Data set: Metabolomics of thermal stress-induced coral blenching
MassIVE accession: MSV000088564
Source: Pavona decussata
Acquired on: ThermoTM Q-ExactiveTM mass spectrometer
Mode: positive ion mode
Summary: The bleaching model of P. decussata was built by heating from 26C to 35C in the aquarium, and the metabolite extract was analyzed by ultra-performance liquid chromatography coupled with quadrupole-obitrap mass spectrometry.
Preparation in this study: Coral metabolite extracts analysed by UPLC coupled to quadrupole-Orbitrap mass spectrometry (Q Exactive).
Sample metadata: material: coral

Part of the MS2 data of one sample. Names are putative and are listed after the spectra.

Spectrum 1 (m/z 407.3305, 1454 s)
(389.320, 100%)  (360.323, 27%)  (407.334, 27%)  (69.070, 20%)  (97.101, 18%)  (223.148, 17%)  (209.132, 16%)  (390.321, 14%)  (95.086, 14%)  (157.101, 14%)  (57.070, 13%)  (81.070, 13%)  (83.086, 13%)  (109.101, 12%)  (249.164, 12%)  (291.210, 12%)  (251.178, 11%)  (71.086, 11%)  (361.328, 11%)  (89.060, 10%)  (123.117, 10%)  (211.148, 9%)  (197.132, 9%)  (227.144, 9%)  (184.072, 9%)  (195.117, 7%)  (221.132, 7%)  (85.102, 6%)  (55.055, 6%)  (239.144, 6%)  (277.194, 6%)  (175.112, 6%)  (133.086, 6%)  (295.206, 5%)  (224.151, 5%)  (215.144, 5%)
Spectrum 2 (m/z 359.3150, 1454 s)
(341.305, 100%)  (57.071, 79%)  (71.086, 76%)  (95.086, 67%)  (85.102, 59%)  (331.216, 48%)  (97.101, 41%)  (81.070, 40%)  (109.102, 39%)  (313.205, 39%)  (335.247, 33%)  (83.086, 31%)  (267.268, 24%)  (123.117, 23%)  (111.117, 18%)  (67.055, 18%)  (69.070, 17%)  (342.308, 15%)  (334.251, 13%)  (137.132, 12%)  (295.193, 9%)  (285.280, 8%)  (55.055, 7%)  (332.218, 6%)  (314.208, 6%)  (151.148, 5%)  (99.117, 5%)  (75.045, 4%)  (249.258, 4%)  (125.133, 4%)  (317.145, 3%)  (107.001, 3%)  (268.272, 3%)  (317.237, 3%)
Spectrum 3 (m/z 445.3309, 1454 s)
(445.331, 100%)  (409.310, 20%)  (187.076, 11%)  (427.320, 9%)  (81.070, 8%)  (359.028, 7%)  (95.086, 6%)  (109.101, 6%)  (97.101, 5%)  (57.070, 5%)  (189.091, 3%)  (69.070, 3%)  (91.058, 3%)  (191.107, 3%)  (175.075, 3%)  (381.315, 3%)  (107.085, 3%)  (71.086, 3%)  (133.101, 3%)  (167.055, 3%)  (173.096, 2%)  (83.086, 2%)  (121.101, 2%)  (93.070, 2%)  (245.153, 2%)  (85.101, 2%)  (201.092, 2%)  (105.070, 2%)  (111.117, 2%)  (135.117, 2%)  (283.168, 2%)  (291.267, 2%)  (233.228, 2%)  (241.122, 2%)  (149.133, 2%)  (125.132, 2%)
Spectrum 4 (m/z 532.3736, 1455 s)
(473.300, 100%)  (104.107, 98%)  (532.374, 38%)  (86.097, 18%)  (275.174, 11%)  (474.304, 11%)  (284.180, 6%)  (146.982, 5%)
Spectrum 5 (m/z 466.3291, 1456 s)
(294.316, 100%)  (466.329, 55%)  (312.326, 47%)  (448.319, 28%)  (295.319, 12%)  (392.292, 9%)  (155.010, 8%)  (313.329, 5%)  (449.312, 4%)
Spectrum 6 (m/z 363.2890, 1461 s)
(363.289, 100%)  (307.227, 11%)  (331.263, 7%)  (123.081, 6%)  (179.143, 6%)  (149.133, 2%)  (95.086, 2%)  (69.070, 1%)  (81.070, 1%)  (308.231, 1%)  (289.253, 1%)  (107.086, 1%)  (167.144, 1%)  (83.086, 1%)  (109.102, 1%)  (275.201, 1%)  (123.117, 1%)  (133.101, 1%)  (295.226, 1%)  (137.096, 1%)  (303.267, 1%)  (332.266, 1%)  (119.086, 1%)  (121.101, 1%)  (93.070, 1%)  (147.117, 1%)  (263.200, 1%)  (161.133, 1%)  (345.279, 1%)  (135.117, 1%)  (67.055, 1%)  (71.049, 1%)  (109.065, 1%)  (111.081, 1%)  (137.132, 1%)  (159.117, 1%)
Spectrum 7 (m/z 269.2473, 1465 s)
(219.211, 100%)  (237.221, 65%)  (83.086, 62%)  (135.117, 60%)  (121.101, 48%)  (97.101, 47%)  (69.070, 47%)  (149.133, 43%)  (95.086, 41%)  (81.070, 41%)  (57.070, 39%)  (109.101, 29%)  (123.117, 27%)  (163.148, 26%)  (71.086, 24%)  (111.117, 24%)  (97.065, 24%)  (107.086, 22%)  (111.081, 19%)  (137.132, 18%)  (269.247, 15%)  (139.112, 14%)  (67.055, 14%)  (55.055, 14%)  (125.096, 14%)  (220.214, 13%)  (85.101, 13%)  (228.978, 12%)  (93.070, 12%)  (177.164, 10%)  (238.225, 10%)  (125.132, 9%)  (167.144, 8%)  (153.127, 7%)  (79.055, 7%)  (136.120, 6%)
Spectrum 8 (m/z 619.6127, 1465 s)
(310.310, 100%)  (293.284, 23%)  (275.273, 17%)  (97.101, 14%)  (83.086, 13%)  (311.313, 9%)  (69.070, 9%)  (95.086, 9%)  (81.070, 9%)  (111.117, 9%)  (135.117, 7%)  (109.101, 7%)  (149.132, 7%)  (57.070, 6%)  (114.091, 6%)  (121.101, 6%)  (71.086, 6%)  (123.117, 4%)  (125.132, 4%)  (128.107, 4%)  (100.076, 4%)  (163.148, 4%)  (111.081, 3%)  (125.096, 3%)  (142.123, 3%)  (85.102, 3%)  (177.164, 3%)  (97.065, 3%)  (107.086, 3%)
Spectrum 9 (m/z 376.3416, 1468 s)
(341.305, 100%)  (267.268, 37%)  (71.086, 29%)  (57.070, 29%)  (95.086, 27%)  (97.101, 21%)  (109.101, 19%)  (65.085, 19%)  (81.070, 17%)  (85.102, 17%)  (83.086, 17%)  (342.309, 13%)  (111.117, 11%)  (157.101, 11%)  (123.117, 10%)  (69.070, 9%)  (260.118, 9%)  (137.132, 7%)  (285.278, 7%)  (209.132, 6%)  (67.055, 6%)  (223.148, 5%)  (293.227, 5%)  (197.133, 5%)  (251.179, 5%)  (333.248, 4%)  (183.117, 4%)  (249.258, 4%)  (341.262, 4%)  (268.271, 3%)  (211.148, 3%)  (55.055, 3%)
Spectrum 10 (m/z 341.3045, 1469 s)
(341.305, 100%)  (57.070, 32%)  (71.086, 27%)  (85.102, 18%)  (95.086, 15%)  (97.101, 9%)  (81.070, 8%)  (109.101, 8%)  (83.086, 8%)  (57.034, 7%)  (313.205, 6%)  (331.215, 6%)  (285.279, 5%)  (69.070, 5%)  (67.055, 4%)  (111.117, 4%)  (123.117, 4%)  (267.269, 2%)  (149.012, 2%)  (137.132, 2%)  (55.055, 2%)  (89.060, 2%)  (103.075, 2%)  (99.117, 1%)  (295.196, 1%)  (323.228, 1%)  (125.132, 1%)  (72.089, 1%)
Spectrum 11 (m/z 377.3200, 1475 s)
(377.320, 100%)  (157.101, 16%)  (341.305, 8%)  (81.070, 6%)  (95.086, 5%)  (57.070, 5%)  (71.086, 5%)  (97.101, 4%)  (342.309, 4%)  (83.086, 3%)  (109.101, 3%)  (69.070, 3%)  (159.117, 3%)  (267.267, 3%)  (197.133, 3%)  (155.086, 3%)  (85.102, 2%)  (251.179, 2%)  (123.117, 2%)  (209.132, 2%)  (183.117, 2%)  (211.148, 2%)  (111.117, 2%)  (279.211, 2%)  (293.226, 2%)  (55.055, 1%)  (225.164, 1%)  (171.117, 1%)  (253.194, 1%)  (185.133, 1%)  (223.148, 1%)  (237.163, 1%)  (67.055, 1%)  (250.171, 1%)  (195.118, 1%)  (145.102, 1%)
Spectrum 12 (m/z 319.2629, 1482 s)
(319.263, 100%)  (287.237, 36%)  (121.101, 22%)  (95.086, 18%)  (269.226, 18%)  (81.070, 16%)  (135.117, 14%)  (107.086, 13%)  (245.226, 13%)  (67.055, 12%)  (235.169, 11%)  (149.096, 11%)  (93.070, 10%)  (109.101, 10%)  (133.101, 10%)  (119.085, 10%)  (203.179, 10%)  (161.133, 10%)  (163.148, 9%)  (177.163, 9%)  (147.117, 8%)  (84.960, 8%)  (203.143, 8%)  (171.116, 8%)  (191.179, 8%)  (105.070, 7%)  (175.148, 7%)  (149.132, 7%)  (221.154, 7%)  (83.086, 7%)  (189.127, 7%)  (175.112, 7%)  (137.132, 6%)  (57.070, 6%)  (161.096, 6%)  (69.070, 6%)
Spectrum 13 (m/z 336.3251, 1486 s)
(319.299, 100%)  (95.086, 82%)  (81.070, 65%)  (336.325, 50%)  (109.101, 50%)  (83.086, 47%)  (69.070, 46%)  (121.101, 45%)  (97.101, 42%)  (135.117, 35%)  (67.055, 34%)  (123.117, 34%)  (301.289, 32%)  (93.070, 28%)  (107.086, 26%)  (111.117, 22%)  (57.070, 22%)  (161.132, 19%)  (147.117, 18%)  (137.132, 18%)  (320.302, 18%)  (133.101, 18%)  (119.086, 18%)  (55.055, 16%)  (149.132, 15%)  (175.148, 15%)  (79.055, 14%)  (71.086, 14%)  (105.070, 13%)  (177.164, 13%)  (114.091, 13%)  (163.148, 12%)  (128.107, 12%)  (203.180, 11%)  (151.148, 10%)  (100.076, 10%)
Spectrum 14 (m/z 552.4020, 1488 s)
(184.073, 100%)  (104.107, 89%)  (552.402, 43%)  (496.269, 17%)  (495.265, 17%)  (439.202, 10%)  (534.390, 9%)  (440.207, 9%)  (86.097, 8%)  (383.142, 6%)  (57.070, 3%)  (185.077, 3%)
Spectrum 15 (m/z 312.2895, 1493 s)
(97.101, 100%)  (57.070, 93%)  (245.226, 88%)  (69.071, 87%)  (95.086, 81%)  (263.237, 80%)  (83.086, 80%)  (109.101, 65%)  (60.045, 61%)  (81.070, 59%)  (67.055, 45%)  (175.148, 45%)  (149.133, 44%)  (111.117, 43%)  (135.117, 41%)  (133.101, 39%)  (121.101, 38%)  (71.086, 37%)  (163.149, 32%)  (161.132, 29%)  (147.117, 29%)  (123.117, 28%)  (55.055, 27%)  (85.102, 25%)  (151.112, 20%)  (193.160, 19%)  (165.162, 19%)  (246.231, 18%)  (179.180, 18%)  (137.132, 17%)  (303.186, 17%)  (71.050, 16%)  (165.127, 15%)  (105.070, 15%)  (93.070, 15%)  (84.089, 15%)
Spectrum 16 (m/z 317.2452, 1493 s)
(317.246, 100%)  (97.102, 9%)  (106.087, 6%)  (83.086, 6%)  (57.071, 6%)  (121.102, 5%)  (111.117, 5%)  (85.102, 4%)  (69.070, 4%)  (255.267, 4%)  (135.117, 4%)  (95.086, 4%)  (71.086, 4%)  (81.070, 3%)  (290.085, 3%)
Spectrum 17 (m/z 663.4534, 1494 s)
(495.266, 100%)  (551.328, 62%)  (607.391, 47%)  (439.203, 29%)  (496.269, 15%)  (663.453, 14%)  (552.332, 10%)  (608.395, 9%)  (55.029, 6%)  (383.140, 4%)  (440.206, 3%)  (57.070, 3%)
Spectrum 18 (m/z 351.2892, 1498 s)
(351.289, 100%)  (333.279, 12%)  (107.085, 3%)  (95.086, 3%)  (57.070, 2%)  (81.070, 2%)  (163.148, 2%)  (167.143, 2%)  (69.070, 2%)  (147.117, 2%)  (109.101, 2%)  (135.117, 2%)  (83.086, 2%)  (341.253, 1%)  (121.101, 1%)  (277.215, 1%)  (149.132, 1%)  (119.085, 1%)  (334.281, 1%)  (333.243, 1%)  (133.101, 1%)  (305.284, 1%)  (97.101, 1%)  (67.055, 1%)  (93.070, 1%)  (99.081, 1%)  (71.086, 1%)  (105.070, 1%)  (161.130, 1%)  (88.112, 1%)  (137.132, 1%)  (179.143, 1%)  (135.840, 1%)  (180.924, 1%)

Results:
1 (407.3305): Tentative composition C29H43O+.
Assigned peaks: m/z 55.055 C4H7+; m/z 57.070 C4H9+; m/z 69.070 C5H9+; m/z 71.086 C5H11+; m/z 81.070 C6H9+; m/z 83.086 C6H11+; m/z 85.102 C6H13+; m/z 95.086 C7H11+; m/z 97.101 C7H13+; m/z 109.101 C8H13+; m/z 123.117 C9H15+; m/z 157.101 C12H13+; m/z 175.112 C12H15O+; m/z 195.117 C15H15+; m/z 197.132 C15H17+; m/z 209.132 C16H17+; m/z 211.148 C16H19+; m/z 215.144 C15H19O+; m/z 221.132 C17H17+; m/z 223.148 C17H19+; m/z 227.144 C16H19O+; m/z 239.144 C17H19O+; m/z 249.164 C19H21+; m/z 291.210 C22H27+; m/z 295.206 C21H27O+; m/z 389.320 C29H41+; m/z 407.334 precursor
2 (359.3150): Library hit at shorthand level: MG 18:0 | C21H42O4 | [M+H]+.
Assigned peaks: m/z 55.055 C4H7+; m/z 57.071 C4H9+; m/z 67.055 C5H7+; m/z 69.070 C5H9+; m/z 71.086 C5H11+; m/z 75.045 C3H7O2+; m/z 81.070 C6H9+; m/z 83.086 C6H11+; m/z 85.102 C6H13+; m/z 95.086 C7H11+; m/z 97.101 C7H13+; m/z 99.117 C7H15+; m/z 109.102 C8H13+; m/z 111.117 C8H15+; m/z 123.117 C9H15+; m/z 125.133 C9H17+; m/z 137.132 C10H17+; m/z 151.148 C11H19+; m/z 249.258 C18H33+; m/z 267.268 C18H35O+; m/z 285.280 C18H37O2+; m/z 341.305 C21H41O3+
3 (445.3309): Composition C28H45O4+; not identified further.
Assigned peaks: m/z 57.070 C4H9+; m/z 69.070 C5H9+; m/z 71.086 C5H11+; m/z 81.070 C6H9+; m/z 83.086 C6H11+; m/z 85.101 C6H13+; m/z 93.070 C7H9+; m/z 95.086 C7H11+; m/z 97.101 C7H13+; m/z 105.070 C8H9+; m/z 107.085 C8H11+; m/z 109.101 C8H13+; m/z 111.117 C8H15+; m/z 121.101 C9H13+; m/z 125.132 C9H17+; m/z 133.101 C10H13+; m/z 135.117 C10H15+; m/z 149.133 C11H17+; m/z 173.096 C12H13O+; m/z 175.075 C11H11O2+; m/z 187.076 C12H11O2+; m/z 189.091 C12H13O2+; m/z 191.107 C12H15O2+; m/z 201.092 C13H13O2+; m/z 233.228 C17H29+; m/z 241.122 C16H17O2+; m/z 381.315 C27H41O+; m/z 409.310 C28H41O2+; m/z 427.320 C28H43O3+; m/z 445.331 precursor
4 (532.3736): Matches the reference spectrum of LPC O-18:0: C26H56NO6P, ion [M+Na]+.
Assigned peaks: m/z 86.097 C5H12N+; m/z 104.107 C5H14NO+; m/z 146.982 C2H5NaO4P+; m/z 473.300 C23H47NaO6P+; m/z 532.374 precursor
5 (466.3291): Ion C23H49NO6P+, likely [M+H]+ of C23H48NO6P; structure open.
Assigned peaks: m/z 155.010 C3H8O5P+; m/z 294.316 C20H40N+; m/z 312.326 C20H42NO+; m/z 448.319 C23H47NO5P+; m/z 466.329 precursor
6 (363.2890): Composition C23H39O3+; not identified further.
Assigned peaks: m/z 67.055 C5H7+; m/z 69.070 C5H9+; m/z 71.049 C4H7O+; m/z 81.070 C6H9+; m/z 83.086 C6H11+; m/z 93.070 C7H9+; m/z 95.086 C7H11+; m/z 107.086 C8H11+; m/z 109.065 C7H9O+; m/z 109.102 C8H13+; m/z 111.081 C7H11O+; m/z 119.086 C9H11+; m/z 121.101 C9H13+; m/z 123.081 C8H11O+; m/z 123.117 C9H15+; m/z 133.101 C10H13+; m/z 135.117 C10H15+; m/z 137.096 C9H13O+; m/z 137.132 C10H17+; m/z 147.117 C11H15+; m/z 149.133 C11H17+; m/z 159.117 C12H15+; m/z 161.133 C12H17+; m/z 167.144 C11H19O+; m/z 179.143 C12H19O+; m/z 263.200 C17H27O2+; m/z 275.201 C18H27O2+; m/z 289.253 C20H33O+; m/z 307.227 C19H31O3+; m/z 331.263 C22H35O2+; m/z 345.279 C23H37O2+; m/z 363.289 precursor
7 (269.2473): Composition C17H33O2+; not identified further. Likely class: Fatty Acyls.
Assigned peaks: m/z 55.055 C4H7+; m/z 57.070 C4H9+; m/z 67.055 C5H7+; m/z 69.070 C5H9+; m/z 71.086 C5H11+; m/z 79.055 C6H7+; m/z 81.070 C6H9+; m/z 83.086 C6H11+; m/z 85.101 C6H13+; m/z 93.070 C7H9+; m/z 95.086 C7H11+; m/z 97.065 C6H9O+; m/z 97.101 C7H13+; m/z 107.086 C8H11+; m/z 109.101 C8H13+; m/z 111.081 C7H11O+; m/z 111.117 C8H15+; m/z 121.101 C9H13+; m/z 123.117 C9H15+; m/z 125.096 C8H13O+; m/z 125.132 C9H17+; m/z 135.117 C10H15+; m/z 137.132 C10H17+; m/z 139.112 C9H15O+; m/z 153.127 C10H17O+; m/z 167.144 C11H19O+; m/z 219.211 C16H27+; m/z 237.221 C16H29O+; m/z 269.247 precursor
Candidates for C17H34O3 [M+H-H2O]+, with the chance of each: methyl 7-hydroxyhexadecanoate, CCCCCCCCCC(O)CCCCCC(=O)OC: 0.07; methyl 10-hydroxyhexadecanoate, CCCCCCC(O)CCCCCCCCC(=O)OC: 0.07; methyl 8-hydroxyhexadecanoate, CCCCCCCCC(O)CCCCCCC(=O)OC: 0.06; methyl 6-hydroxyhexadecanoate, CCCCCCCCCCC(O)CCCCC(=O)OC: 0.05; methyl 9-hydroxyhexadecanoate, CCCCCCCC(O)CCCCCCCC(=O)OC: 0.03; none of these: 0.72
8 (619.6127): Composition C40H79N2O2+; not identified further.
Assigned peaks: m/z 57.070 C4H9+; m/z 69.070 C5H9+; m/z 71.086 C5H11+; m/z 81.070 C6H9+; m/z 83.086 C6H11+; m/z 95.086 C7H11+; m/z 97.101 C7H13+; m/z 100.076 C5H10NO+; m/z 109.101 C8H13+; m/z 111.117 C8H15+; m/z 114.091 C6H12NO+; m/z 121.101 C9H13+; m/z 123.117 C9H15+; m/z 125.132 C9H17+; m/z 128.107 C7H14NO+; m/z 135.117 C10H15+; m/z 149.132 C11H17+; m/z 275.273 C20H35+; m/z 293.284 C20H37O+; m/z 310.310 C20H40NO+
9 (376.3416): C21H42O4, [M+NH4]+: MG 18:0 or an isomer (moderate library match).
Assigned peaks: m/z 71.086 C5H11+; m/z 81.070 C6H9+; m/z 83.086 C6H11+; m/z 85.102 C6H13+; m/z 95.086 C7H11+; m/z 97.101 C7H13+; m/z 109.101 C8H13+; m/z 111.117 C8H15+; m/z 123.117 C9H15+; m/z 137.132 C10H17+; m/z 249.258 C18H33+; m/z 267.268 C18H35O+; m/z 341.305 C21H41O3+
10 (341.3045): Composition C21H41O3+; not identified further. Likely class: Glycerolipids.
Assigned peaks: m/z 55.055 C4H7+; m/z 57.034 C3H5O+; m/z 57.070 C4H9+; m/z 67.055 C5H7+; m/z 69.070 C5H9+; m/z 71.086 C5H11+; m/z 81.070 C6H9+; m/z 83.086 C6H11+; m/z 85.102 C6H13+; m/z 95.086 C7H11+; m/z 97.101 C7H13+; m/z 99.117 C7H15+; m/z 103.075 C5H11O2+; m/z 109.101 C8H13+; m/z 111.117 C8H15+; m/z 123.117 C9H15+; m/z 137.132 C10H17+; m/z 267.269 C18H35O+; m/z 285.279 C18H37O2+; m/z 341.305 precursor
11 (377.3200): Composition C28H41+; not identified further.
Assigned peaks: m/z 55.055 C4H7+; m/z 57.070 C4H9+; m/z 67.055 C5H7+; m/z 69.070 C5H9+; m/z 71.086 C5H11+; m/z 81.070 C6H9+; m/z 83.086 C6H11+; m/z 85.102 C6H13+; m/z 95.086 C7H11+; m/z 97.101 C7H13+; m/z 109.101 C8H13+; m/z 111.117 C8H15+; m/z 123.117 C9H15+; m/z 145.102 C11H13+; m/z 155.086 C12H11+; m/z 157.101 C12H13+; m/z 159.117 C12H15+; m/z 171.117 C13H15+; m/z 183.117 C14H15+; m/z 185.133 C14H17+; m/z 197.133 C15H17+; m/z 209.132 C16H17+; m/z 211.148 C16H19+; m/z 223.148 C17H19+; m/z 225.164 C17H21+; m/z 279.211 C21H27+; m/z 293.226 C22H29+; m/z 377.320 precursor
12 (319.2629): Tentative: FA 20:4 methyl ester (C21H34O2, [M+H]+).
Assigned peaks: m/z 93.070 C7H9+; m/z 95.086 C7H11+; m/z 105.070 C8H9+; m/z 107.086 C8H11+; m/z 109.101 C8H13+; m/z 119.085 C9H11+; m/z 121.101 C9H13+; m/z 133.101 C10H13+; m/z 135.117 C10H15+; m/z 137.132 C10H17+; m/z 147.117 C11H15+; m/z 149.096 C10H13O+; m/z 149.132 C11H17+; m/z 161.096 C11H13O+; m/z 161.133 C12H17+; m/z 163.148 C12H19+; m/z 171.116 C13H15+; m/z 175.112 C12H15O+; m/z 175.148 C13H19+; m/z 177.163 C13H21+; m/z 189.127 C13H17O+; m/z 191.179 C14H23+; m/z 203.143 C14H19O+; m/z 203.179 C15H23+; m/z 221.154 C14H21O2+; m/z 235.169 C15H23O2+; m/z 245.226 C18H29+; m/z 269.226 C20H29+; m/z 287.237 C20H31O+; m/z 319.263 precursor
13 (336.3251): Ion C22H42NO+, likely [M+H]+ of C22H41NO; structure open.
Assigned peaks: m/z 55.055 C4H7+; m/z 57.070 C4H9+; m/z 67.055 C5H7+; m/z 69.070 C5H9+; m/z 71.086 C5H11+; m/z 79.055 C6H7+; m/z 81.070 C6H9+; m/z 83.086 C6H11+; m/z 93.070 C7H9+; m/z 95.086 C7H11+; m/z 97.101 C7H13+; m/z 100.076 C5H10NO+; m/z 105.070 C8H9+; m/z 107.086 C8H11+; m/z 109.101 C8H13+; m/z 111.117 C8H15+; m/z 114.091 C6H12NO+; m/z 119.086 C9H11+; m/z 121.101 C9H13+; m/z 123.117 C9H15+; m/z 128.107 C7H14NO+; m/z 133.101 C10H13+; m/z 135.117 C10H15+; m/z 137.132 C10H17+; m/z 147.117 C11H15+; m/z 149.132 C11H17+; m/z 151.148 C11H19+; m/z 161.132 C12H17+; m/z 163.148 C12H19+; m/z 175.148 C13H19+; m/z 177.164 C13H21+; m/z 301.289 C22H37+; m/z 319.299 C22H39O+; m/z 336.325 precursor
14 (552.4020): Fragments are those of a lysophosphatidylcholine. Mass fits LPC 20:0, C28H58NO7P, as [M+H]+.
Assigned peaks: m/z 86.097 C5H12N+; m/z 104.107 C5H14NO+; m/z 184.073 C5H15NO4P+; m/z 552.402 precursor
15 (312.2895): Composition C19H38NO2+; not identified further.
Assigned peaks: m/z 55.055 C4H7+; m/z 57.070 C4H9+; m/z 67.055 C5H7+; m/z 69.071 C5H9+; m/z 71.050 C4H7O+; m/z 71.086 C5H11+; m/z 81.070 C6H9+; m/z 83.086 C6H11+; m/z 85.102 C6H13+; m/z 93.070 C7H9+; m/z 95.086 C7H11+; m/z 97.101 C7H13+; m/z 105.070 C8H9+; m/z 109.101 C8H13+; m/z 111.117 C8H15+; m/z 121.101 C9H13+; m/z 123.117 C9H15+; m/z 133.101 C10H13+; m/z 135.117 C10H15+; m/z 137.132 C10H17+; m/z 147.117 C11H15+; m/z 149.133 C11H17+; m/z 151.112 C10H15O+; m/z 161.132 C12H17+; m/z 163.149 C12H19+; m/z 165.127 C11H17O+; m/z 179.180 C13H23+; m/z 245.226 C18H29+; m/z 263.237 C18H31O+
16 (317.2452): Composition C19H34NaO2+; not identified further. This ion alone may not settle the call.
Assigned peaks: m/z 57.071 C4H9+; m/z 69.070 C5H9+; m/z 71.086 C5H11+; m/z 81.070 C6H9+; m/z 83.086 C6H11+; m/z 85.102 C6H13+; m/z 95.086 C7H11+; m/z 97.102 C7H13+; m/z 111.117 C8H15+; m/z 121.102 C9H13+; m/z 135.117 C10H15+; m/z 317.246 precursor
17 (663.4534): [M+H]+, C42H63O4P, CC(C)(C)c1ccc(OP(=O)(Oc2ccc(C(C)(C)C)cc2C(C)(C)C)Oc2ccc(C(C)(C)C)cc2C(C)(C)C)c(C(C)(C)C)c1, Tris(2,4-di-tert-butylphenyl)phosphate [level 2].
Assigned peaks: m/z 383.140 C22H24O4P+; m/z 439.203 C26H32O4P+; m/z 495.266 C30H40O4P+; m/z 551.328 C34H48O4P+; m/z 607.391 C38H56O4P+; m/z 663.453 precursor
18 (351.2892): Ion C22H39O3+, likely [M+H]+ of C22H38O3; structure open.
Assigned peaks: m/z 57.070 C4H9+; m/z 67.055 C5H7+; m/z 69.070 C5H9+; m/z 71.086 C5H11+; m/z 81.070 C6H9+; m/z 83.086 C6H11+; m/z 93.070 C7H9+; m/z 95.086 C7H11+; m/z 97.101 C7H13+; m/z 99.081 C6H11O+; m/z 105.070 C8H9+; m/z 107.085 C8H11+; m/z 109.101 C8H13+; m/z 119.085 C9H11+; m/z 121.101 C9H13+; m/z 133.101 C10H13+; m/z 135.117 C10H15+; m/z 137.132 C10H17+; m/z 147.117 C11H15+; m/z 149.132 C11H17+; m/z 163.148 C12H19+; m/z 167.143 C11H19O+; m/z 179.143 C12H19O+; m/z 305.284 C21H37O+; m/z 333.279 C22H37O2+; m/z 351.289 precursor
Candidates for C22H38O3 [M+H]+, with the chance of each: 3,4-Dimethyl-5-pentyl-2-furanundecanoic acid, CCCCCc1oc(CCCCCCCCCCC(=O)O)c(C)c1C: 0.45; 11-(5-hexyl-4-methylfuran-2-yl)undecanoic acid, CCCCCCc1oc(CCCCCCCCCCC(=O)O)cc1C: 0.03; CCCCCCc1cc(C)c(CCCCCCCCCCC(=O)O)o1 (in silico): 0.03; none of these: 0.49
